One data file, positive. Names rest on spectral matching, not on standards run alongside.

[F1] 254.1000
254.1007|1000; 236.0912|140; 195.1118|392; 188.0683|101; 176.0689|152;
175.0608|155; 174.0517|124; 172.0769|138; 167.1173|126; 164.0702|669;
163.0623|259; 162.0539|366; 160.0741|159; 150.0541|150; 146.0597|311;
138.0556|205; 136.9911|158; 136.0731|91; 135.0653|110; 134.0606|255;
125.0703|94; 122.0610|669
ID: Composition C12H16NO5+; not identified further. Retention time: 35 s.
Structure candidates, most likely first: O=C(CNc1ccc(O)cc1)C(O)C(O)C(O)CO as [M+H-H2O]+ (in silico): 5%; O=Cc1ccc2n1CC1(CC(O)C(CO)O1)OC2 as [M+H]+: 5%; other: 90%
Peaks: 122.0610: C7H8NO+ loss of C5H8O4; 134.0606: C8H8NO+ loss of C4H8O4; 138.0556: C7H8NO2+ loss of C5H8O3; 146.0597: C9H8NO+ loss of C3H8O4; 150.0541: C8H8NO2+ loss of C4H8O3; 160.0741: C10H10NO+ loss of C2H6O4; 162.0539: C9H8NO2+ loss of C3H8O3; 164.0702: C9H10NO2+ loss of C3H6O3; 172.0769: C11H10NO+ loss of CH6O4; 175.0608: C7H11O5+ loss of C5H5N; 176.0689: C10H10NO2+ loss of C2H6O3; 236.0912: C12H14NO4+ loss of H2O; 254.1007: precursor

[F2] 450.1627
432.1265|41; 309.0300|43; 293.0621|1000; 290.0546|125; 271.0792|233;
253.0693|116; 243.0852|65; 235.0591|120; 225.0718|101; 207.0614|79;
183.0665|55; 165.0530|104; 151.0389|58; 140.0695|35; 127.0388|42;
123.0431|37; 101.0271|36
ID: Composition C18H28NO12+; not identified further. Retention time: 97 s.
Peaks: 127.0388: C6H7O3+; 151.0389: C8H7O3+; 165.0530: C9H9O3+; 183.0665: C9H11O4+; 235.0591: C12H11O5+; 243.0852: C11H15O6+; 253.0693: C12H13O6+ loss of C6H15NO6; 271.0792: C12H15O7+ loss of C6H13NO5

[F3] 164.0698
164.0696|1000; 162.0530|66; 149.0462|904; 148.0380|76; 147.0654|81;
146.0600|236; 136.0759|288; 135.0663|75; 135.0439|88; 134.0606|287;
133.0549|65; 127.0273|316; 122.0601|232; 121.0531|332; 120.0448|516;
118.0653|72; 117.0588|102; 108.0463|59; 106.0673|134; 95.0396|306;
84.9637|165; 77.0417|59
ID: Likely formula C9H9NO2 ([M+H]+, ion C9H10NO2+). Retention time: 171 s.
Peaks: 108.0463: C6H6NO+ loss of C3H4O; 118.0653: C8H8N+ loss of CH2O2; 120.0448: C7H6NO+ loss of C2H4O; 122.0601: C7H8NO+ loss of C2H2O; 134.0606: C8H8NO+ loss of CH2O; 135.0439: C8H7O2+ loss of CH3N; 136.0759: C8H10NO+ loss of CO; 146.0600: C9H8NO+ loss of H2O; 148.0380: C8H6NO2+ loss of CH4; 164.0696: precursor

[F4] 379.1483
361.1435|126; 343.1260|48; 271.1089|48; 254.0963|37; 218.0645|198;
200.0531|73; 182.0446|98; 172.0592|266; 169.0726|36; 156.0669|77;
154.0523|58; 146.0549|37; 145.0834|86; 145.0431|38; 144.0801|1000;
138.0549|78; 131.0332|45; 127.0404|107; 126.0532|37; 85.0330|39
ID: Likely formula C18H22N2O7 ([M+H]+, ion C18H23N2O7+). Retention time: 176 s.
Peaks: 127.0404: C6H7O3+; 131.0332: C5H7O4+; 138.0549: C7H8NO2+; 144.0801: C10H10N+; 156.0669: C7H10NO3+; 172.0592: C7H10NO4+; 182.0446: C8H8NO4+ loss of C10H15NO3; 200.0531: C8H10NO5+ loss of C10H13NO2; 218.0645: C8H12NO6+ loss of C10H11NO; 271.1089: C15H15N2O3+ loss of C3H8O4; 343.1260: C18H19N2O5+ loss of 2 H2O; 361.1435: C18H21N2O6+ loss of H2O

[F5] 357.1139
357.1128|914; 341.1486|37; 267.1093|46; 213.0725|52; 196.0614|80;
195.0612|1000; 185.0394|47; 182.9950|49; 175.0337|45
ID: Likely formula C14H22O9 ([M+Na]+, ion C14H22NaO9+). Retention time: 182 s.
Peaks: 195.0612: C8H12NaO4+ loss of C6H10O5; 213.0725: C8H14NaO5+ loss of C6H8O4; 267.1093: C10H19O8+ loss of C4H3NaO; 357.1128: precursor

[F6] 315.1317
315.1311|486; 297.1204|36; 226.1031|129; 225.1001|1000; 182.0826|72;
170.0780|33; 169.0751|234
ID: Formula only (level 4): C18H16F2N2O, [M+H]+. Retention time: 192 s.
Peaks: 225.1001: C14H13N2O+ loss of C4H4F2; 315.1311: precursor

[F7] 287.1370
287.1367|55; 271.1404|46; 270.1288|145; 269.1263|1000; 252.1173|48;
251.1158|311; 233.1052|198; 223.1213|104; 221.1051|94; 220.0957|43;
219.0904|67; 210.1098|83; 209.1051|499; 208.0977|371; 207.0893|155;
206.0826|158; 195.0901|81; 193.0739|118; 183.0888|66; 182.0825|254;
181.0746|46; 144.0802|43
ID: Likely formula C16H18N2O3 ([M+H]+, ion C16H19N2O3+). Retention time: 207 s.
Structure candidates for C16H18N2O3 [M+H]+, most likely first: 5-(9H-pyrido[3,4-b]indol-1-yl)pentane-1,2,5-triol, OCC(O)CCC(O)c1nccc2c1[nH]c1ccccc12 (in silico): 7%; CC(C(O)CO)C(O)c1nccc2c1[nH]c1ccccc12 (in silico): 5%; OCC(O)C(O)CCc1nccc2c1[nH]c1ccccc12 (in silico): 3%; other: 85%
Peaks: 144.0802: C10H10N+ loss of C6H9NO3; 181.0746: C12H9N2+ loss of C4H10O3; 182.0825: C9H12NO3+ loss of C7H7N; 195.0901: C13H11N2+ loss of C3H8O3; 206.0826: C11H12NO3+ loss of C5H7N; 208.0977: C11H14NO3+ loss of C5H5N; 219.0904: C15H11N2+ loss of CH8O3; 220.0957: C12H14NO3+ loss of C4H5N; 223.1213: C15H15N2+ loss of CH2O2 + H2O; 251.1158: C16H15N2O+ loss of 2 H2O; 269.1263: C16H17N2O2+ loss of H2O; 287.1367: precursor

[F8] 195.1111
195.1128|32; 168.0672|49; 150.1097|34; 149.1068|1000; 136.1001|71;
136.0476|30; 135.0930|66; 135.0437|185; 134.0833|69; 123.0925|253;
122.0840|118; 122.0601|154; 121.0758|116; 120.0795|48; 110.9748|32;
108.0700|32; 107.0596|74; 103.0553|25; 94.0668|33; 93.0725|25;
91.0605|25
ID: Likely formula C10H14N2O2 ([M+H]+, ion C10H15N2O2+). Likely class: Diazines. Retention time: 212 s.
Structure candidates for C10H14N2O2 [M+H]+, most likely first: 4-(5,6-dimethylpyrazin-2-yl)butanoic acid, Cc1ncc(CCCC(=O)O)nc1C: 10%; Cc1cnc(C)c(CCCC(=O)O)n1 (in silico): 7%; Cc1cnc(CCCC(=O)O)c(C)n1 (in silico): 4%; other: 79%
Peaks: 107.0596: C6H7N2+ loss of C4H8O2; 120.0795: C8H10N+ loss of C2H5NO2; 121.0758: C7H9N2+ loss of C3H6O2; 122.0601: C7H8NO+ loss of C3H7NO; 123.0925: C7H11N2+ loss of C3H4O2; 135.0437: C8H7O2+ loss of C2H8N2; 135.0930: C8H11N2+ loss of C2H4O2; 149.1068: C9H13N2+ loss of CH2O2; 195.1128: precursor

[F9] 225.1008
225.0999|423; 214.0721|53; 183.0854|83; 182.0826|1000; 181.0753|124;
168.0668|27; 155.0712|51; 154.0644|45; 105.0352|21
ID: Composition C14H13N2O+; not identified further. Retention time: 213 s.
Peaks: 154.0644: C11H8N+ loss of C3H5NO; 181.0753: C12H9N2+ loss of C2H4O; 225.0999: precursor

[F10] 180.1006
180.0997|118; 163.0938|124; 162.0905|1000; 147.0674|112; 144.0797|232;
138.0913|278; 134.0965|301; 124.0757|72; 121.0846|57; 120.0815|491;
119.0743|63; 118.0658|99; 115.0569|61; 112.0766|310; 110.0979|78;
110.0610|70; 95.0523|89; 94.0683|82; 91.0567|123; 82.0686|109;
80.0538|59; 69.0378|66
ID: Likely formula C10H13NO2 ([M+H]+, ion C10H14NO2+). Retention time: 215 s.
Peaks: 110.0610: C6H8NO+ loss of C4H6O; 110.0979: C7H12N+ loss of C3H2O2; 112.0766: C6H10NO+ loss of C4H4O; 118.0658: C8H8N+ loss of C2H6O2; 120.0815: C8H10N+ loss of C2H4O2; 124.0757: C7H10NO+ loss of C3H4O; 134.0965: C9H12N+ loss of CH2O2; 138.0913: C8H12NO+ loss of C2H2O; 144.0797: C10H10N+ loss of 2 H2O; 162.0905: C10H12NO+ loss of H2O; 180.0997: precursor

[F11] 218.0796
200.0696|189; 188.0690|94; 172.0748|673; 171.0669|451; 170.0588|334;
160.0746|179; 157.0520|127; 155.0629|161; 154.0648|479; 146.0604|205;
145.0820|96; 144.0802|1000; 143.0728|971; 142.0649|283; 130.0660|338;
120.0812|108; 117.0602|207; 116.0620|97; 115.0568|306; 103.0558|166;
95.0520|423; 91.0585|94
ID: Likely formula C12H11NO3 ([M+H]+, ion C12H12NO3+). Retention time: 216 s.
Peaks: 103.0558: C8H7+ loss of C4H5NO3; 120.0812: C8H10N+ loss of C4H2O3; 130.0660: C9H8N+ loss of C3H4O3; 142.0649: C10H8N+ loss of C2H4O3; 144.0802: C10H10N+ loss of C2H2O3; 146.0604: C9H8NO+ loss of C3H4O2; 154.0648: C11H8N+ loss of CH2O2 + H2O; 160.0746: C10H10NO+ loss of C2H2O2; 170.0588: C11H8NO+ loss of CH4O2; 172.0748: C11H10NO+ loss of CH2O2; 188.0690: C11H10NO2+ loss of CH2O; 200.0696: C12H10NO2+ loss of H2O

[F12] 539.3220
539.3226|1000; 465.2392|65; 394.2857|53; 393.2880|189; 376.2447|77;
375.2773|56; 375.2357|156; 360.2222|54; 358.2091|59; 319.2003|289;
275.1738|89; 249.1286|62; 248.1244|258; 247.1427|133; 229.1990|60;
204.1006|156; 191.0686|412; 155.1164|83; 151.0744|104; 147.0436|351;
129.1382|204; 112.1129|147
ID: Likely formula C30H42N4O5 ([M+H]+, ion C30H43N4O5+). Retention time: 222 s.
Structure candidates for C30H42N4O5 [M+H]+, most likely first: COc1ccc(C=CC(=O)N2CCCCNCCCNC(c3ccc(O)cc3)CC(=O)NCCC2)cc1OC (in silico): 13%; other: 87%
Peaks: 112.1129: C7H14N+; 129.1382: C7H17N2+; 147.0436: C9H7O2+; 151.0744: C9H11O2+; 155.1164: C8H15N2O+; 248.1244: C9H18N3O5+; 358.2091: C20H28N3O3+ loss of C10H15NO2; 376.2447: C22H34NO4+ loss of C8H9N3O; 394.2857: C25H36N3O+ loss of C5H7NO4; 465.2392: C27H33N2O5+ loss of C3H10N2; 539.3226: precursor

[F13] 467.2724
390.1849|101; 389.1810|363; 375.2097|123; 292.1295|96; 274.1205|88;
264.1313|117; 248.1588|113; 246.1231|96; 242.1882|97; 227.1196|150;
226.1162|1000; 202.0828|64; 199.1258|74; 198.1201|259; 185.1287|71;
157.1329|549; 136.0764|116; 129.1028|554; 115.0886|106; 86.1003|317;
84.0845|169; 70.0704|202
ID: Not annotated. Retention time: 230 s.

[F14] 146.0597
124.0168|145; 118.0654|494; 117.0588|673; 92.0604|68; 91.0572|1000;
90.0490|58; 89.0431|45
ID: Indole-3-carboxaldehyde, C9H7NO, [M+H]+, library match (level 2). SMILES O=Cc1c[nH]c2ccccc12 Ambiguous: Indole-4-carboxaldehyde (O=Cc1cccc2[nH]ccc12) fits too. Retention time: 236 s.
Peaks: 118.0654: C8H8N+ loss of CO

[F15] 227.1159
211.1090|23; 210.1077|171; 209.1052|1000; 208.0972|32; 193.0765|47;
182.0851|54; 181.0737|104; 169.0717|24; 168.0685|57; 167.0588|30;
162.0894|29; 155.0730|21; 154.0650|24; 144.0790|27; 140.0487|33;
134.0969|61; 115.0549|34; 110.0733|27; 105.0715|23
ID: Composition C14H15N2O+; not identified further. Retention time: 241 s.
Peaks: 134.0969: C9H12N+ loss of C5H3NO; 193.0765: C13H9N2+ loss of CH6O; 209.1052: C14H13N2+ loss of H2O

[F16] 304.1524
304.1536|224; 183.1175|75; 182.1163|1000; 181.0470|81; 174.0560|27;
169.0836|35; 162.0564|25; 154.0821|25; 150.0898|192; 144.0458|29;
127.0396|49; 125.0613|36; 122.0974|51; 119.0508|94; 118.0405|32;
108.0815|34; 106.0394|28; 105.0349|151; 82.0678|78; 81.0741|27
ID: [M+H]+ of Cocaine (C17H21NO4); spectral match. C(=O)(OC)C1C(OC(=O)c2ccccc2)CC2CCC1N2C. Retention time: 244 s.
Peaks: 105.0349: C7H5O+ benzoyl; 108.0815: C7H10N+ loss of C10H12O4; 119.0508: C8H7O+ loss of C9H15NO3; 122.0974: C8H12N+ loss of C9H10O4; 150.0898: C9H12NO+ loss of C8H10O3; 182.1163: C10H16NO2+ loss of C7H6O2; 304.1536: precursor

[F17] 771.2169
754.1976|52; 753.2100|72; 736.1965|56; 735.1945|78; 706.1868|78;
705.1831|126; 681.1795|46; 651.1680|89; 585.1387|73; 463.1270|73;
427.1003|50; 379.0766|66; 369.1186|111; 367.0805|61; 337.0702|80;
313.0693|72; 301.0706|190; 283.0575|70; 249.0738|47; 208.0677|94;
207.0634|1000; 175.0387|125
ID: Composition C37H39O18+; not identified further. Retention time: 245 s.
Peaks: 175.0387: C10H7O3+; 207.0634: C11H11O4+; 249.0738: C13H13O5+; 301.0706: C16H13O6+; 313.0693: C17H13O6+; 337.0702: C19H13O6+; 367.0805: C20H15O7+; 369.1186: C17H21O9+; 427.1003: C22H19O9+; 585.1387: C25H29O16+ loss of C12H10O2; 651.1680: C33H31O14+ loss of C4H8O4; 681.1795: C34H33O15+ loss of C3H6O3; 705.1831: C36H33O15+ loss of CH6O3; 735.1945: C37H35O16+ loss of 2 H2O; 753.2100: C37H37O17+ loss of H2O

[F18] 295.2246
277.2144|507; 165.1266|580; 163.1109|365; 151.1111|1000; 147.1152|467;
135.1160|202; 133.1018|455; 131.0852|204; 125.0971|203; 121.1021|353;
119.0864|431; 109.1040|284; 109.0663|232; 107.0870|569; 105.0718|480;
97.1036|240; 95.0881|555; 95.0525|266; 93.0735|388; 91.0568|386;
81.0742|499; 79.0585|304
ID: Likely formula C18H30O3 ([M+H]+, ion C18H31O3+). Retention time: 320 s.
Peaks: 107.0870: C8H11+ loss of C10H20O3; 109.0663: C7H9O+ loss of C11H22O2; 119.0864: C9H11+ loss of C9H20O3; 121.1021: C9H13+ loss of C9H18O3; 125.0971: C8H13O+ loss of C10H18O2; 131.0852: C10H11+ loss of C8H20O3; 133.1018: C10H13+ loss of C8H18O3; 135.1160: C10H15+ loss of C8H16O3; 147.1152: C11H15+ loss of C7H16O3; 151.1111: C10H15O+ loss of C8H16O2; 163.1109: C11H15O+ loss of C7H16O2; 165.1266: C11H17O+ loss of C7H14O2; 277.2144: C18H29O2+ loss of H2O

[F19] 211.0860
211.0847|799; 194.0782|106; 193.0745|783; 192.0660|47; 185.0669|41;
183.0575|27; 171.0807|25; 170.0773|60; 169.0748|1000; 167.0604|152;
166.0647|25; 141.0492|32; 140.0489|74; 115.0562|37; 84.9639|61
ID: Neutral formula C13H10N2O ([M+H]+); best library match 1-acetyl beta carboline, SMILES CC(=O)c1nccc2c1[nH]c1ccccc12. Retention time: 330 s.
Peaks: 166.0647: C12H8N+ loss of CH3NO; 167.0604: C11H7N2+ loss of C2H4O; 169.0748: C11H9N2+ loss of C2H2O; 193.0745: C13H9N2+ loss of H2O; 211.0847: precursor

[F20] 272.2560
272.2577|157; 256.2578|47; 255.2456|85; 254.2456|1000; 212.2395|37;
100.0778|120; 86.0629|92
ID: Likely formula C16H33NO2 ([M+H]+, ion C16H34NO2+). Retention time: 362 s.
Peaks: 254.2456: C16H32NO+ loss of H2O; 272.2577: precursor

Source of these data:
Source given for the study: food metagenome
Mass spectrometer: maXis
Sample: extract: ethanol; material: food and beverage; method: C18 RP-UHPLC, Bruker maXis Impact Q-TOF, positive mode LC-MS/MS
Project: Global Foodomics dataset 3500
Accession: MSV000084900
